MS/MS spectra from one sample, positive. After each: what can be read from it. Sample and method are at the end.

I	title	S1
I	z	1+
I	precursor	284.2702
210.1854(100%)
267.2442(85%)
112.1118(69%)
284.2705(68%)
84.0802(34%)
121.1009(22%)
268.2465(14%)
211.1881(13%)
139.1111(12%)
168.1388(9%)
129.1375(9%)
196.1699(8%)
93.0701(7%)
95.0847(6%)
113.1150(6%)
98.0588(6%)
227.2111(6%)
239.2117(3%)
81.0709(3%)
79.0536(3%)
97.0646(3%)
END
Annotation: Ion C16H34N3O+, likely [M+H]+ of C16H33N3O; structure open. Retention time: 4.9 min.

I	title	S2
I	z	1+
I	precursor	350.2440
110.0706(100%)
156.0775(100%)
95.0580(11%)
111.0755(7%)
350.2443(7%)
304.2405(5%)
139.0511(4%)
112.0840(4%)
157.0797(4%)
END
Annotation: Composition C19H32N3O3+; not identified further. Retention time: 5.3 min.

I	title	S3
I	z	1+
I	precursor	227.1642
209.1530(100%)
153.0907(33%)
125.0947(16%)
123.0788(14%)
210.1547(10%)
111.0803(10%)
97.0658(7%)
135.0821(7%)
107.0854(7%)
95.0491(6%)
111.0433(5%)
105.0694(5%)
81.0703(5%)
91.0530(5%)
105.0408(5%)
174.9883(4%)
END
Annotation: Ion C13H23O3+, likely [M+H]+ of C13H22O3; structure open. Retention time: 5.1 min.

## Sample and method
Instrument: maXis
Study design: Crude synthetic mixtures of N-acyl amides, made with fatty acids of different chain lengths and unsaturation, were analysed by LC-MS/MS. The spectra serve as reference standards for reverse metabolomics searches of public datasets. There is no biological comparison.
Method: LC-MS/MS positive mode, maXis Q-ToF
Run type: standard
Material: synthetic N-acyl amide mixture from C13:1 fatty acid
Study: Synthetic mixtures of acyl amides
Repository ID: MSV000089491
